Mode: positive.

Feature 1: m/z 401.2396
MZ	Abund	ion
84.0814	61.4	C5H10N+
85.0891	5.4
86.0971	5.5	C5H12N+
100.0399	27.3	C4H6NO2+
102.0919	27.5	C5H12NO+
112.0398	4.2	C5H6NO2+
122.0967	4.0	C8H12N+
137.1077	6.7	C8H13N2+
138.0915	10.0	C8H12NO+
140.0709	3.8	C7H10NO2+
154.0863	15.5	C8H12NO2+
165.1025	18.1	C9H13N2O+
166.0864	8.4	C9H12NO2+
168.1019	5.3	C9H14NO2+
183.1131	15.0	C9H15N2O2+
201.1236	100.0	C9H17N2O3+
283.1283	8.1	C13H19N2O5+
401.2399	49.7	C18H33N4O6+ (precursor)
Annotation?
Level 3: C18H32N4O6 | [M+H]+ | Bisucaberin or isomer | C1CCCNC(=O)CCC(=O)N(O)CCCCCNC(=O)CCC(=O)N(O)C1. Observed at 4.2 min.

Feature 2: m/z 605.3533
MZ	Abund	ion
84.0814	42.0	C5H10N+
88.0763	31.5	C4H10NO+
100.0398	14.7	C4H6NO2+
102.0919	20.7	C5H12NO+
140.0707	11.6	C7H10NO2+
154.0861	20.4	C8H12NO2+
170.0811	26.2	C8H12NO3+
187.1078	69.4	C8H15N2O3+
188.0914	21.0	C8H14NO4+
201.1234	80.5	C9H17N2O3+
269.1132	31.6	C12H17N2O5+
283.1286	14.7	C13H19N2O5+
287.1238	50.5	C12H19N2O6+
301.1400	21.2
305.2181	19.0	C13H29N4O4+
319.2342	34.1	C14H31N4O4+
505.3347	75.0	C22H45N6O7+
605.3510	100.0	C26H49N6O10+ (precursor)
Best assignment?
The ion is C26H49N6O10+. Class: Fatty Acyls. Observed at 4.1 min.

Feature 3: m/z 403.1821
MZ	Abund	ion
116.0711	16.7	C5H10NO2+
133.0974	7.1	C5H13N2O2+
178.0498	17.6	C9H8NO3+
193.0609	92.2	C9H9N2O3+
210.0872	7.2	C9H12N3O3+
211.0716	40.6	C9H11N2O4+
213.0869	9.4	C9H13N2O4+
228.0981	6.3	C9H14N3O4+
229.0824	6.8	C9H13N2O5+
235.0713	12.2
246.1100	9.5
310.1409	6.8	C14H20N3O5+
325.1502	28.8	C14H21N4O5+
343.1613	41.8	C14H23N4O6+
361.1721	51.8	C14H25N4O7+
367.1617	6.3	C16H23N4O6+
385.1694	12.4
403.1830	100.0	C16H27N4O8+ (precursor)
What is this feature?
Likely formula C16H26N4O8 ([M+H]+, ion C16H27N4O8+). Observed at 4.1 min.
Candidates, with the chance of each: CC(=O)N(O)CCCNC(=O)CC1(O)CC(=O)N(CCCN(O)C(C)=O)C1=O as [M+H]+ 0.50; Schizokinen, CC(=O)N(O)CCCNC(=O)CC(O)(CC(=O)NCCCN(O)C(C)=O)C(=O)O as [M+H-H2O]+ 0.25; none of these 0.25

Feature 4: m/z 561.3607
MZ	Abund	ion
84.0814	28.0	C5H10N+
100.0398	9.7	C4H6NO2+
102.0918	22.9	C5H12NO+
119.1182	3.7	C5H15N2O+ (*N(O)CCCCCN)
137.1076	3.0
138.0914	4.6	C8H12NO+
144.1021	18.6	C7H14NO2+ (*CCCCCN(O)C(C)=O)
154.0864	8.2	C8H12NO2+
165.1025	11.4	C9H13N2O+
183.1131	5.5	C9H15N2O2+
201.1235	100.0	C9H17N2O3+
243.1341	59.5	C11H19N2O4+ (*C(=O)CCC(=O)NCCCCCN(O)C(C)=O)
319.2341	23.9	C14H31N4O4+ (*N(O)CCCCCNC(=O)CCC(=O)N(O)CCCCCN)
361.2450	3.7	C16H33N4O5+
401.2396	4.8	C18H33N4O6+
443.2502	6.1	C20H35N4O7+
561.3611	77.9	C25H49N6O8+ (precursor)
Identity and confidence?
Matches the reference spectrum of deferoxamine. Formula C25H48N6O8, ion [M+H]+, structure C(CCCNC(=O)CCC(=O)N(O)CCCCCNC(=O)CCC(=O)N(O)CCCCCN)CN(O)C(C)=O. Isomers are not excluded. Observed at 4.2 min.

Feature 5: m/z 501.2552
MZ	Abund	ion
84.0814	61.0	C5H10N+
100.0399	32.4	C4H6NO2+
101.0237	7.4	C4H5O3+
102.0918	31.9	C5H12NO+
137.1076	8.0	C8H13N2+
138.0913	7.1	C8H12NO+
154.0864	16.3	C8H12NO2+
165.1024	24.4	C9H13N2O+
166.0867	7.9	C9H12NO2+
168.1022	8.2	C9H14NO2+
183.1128	11.4	C9H15N2O2+
184.0970	31.8	C9H14NO3+
201.1235	100.0	C9H17N2O3+
202.1083	5.4	C9H16NO4+
219.1339	6.5	C9H19N2O4+
283.1289	57.9	C13H19N2O5+
301.1396	86.5	C13H21N2O6+
401.2394	10.8	C18H33N4O6+
Best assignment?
Likely formula C22H36N4O9 ([M+H]+, ion C22H37N4O9+). Observed at 4.2 min.
Candidates for C22H36N4O9 [M+H]+, with the chance of each: O=C1CCC(=O)OC(=O)CCC(=O)N(O)CCCCCNC(=O)CCC(=O)N(O)CCCCCN1 (in silico) 0.16; none of these 0.84

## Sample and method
Acquired on: Q Exactive
Run type: standard
Material: siderophore standard mixture
Ph: 2
Dose: 100 uM iron
Title: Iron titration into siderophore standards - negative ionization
Keywords: siderophore, negative ionization mode, iron-binding, metal-binding
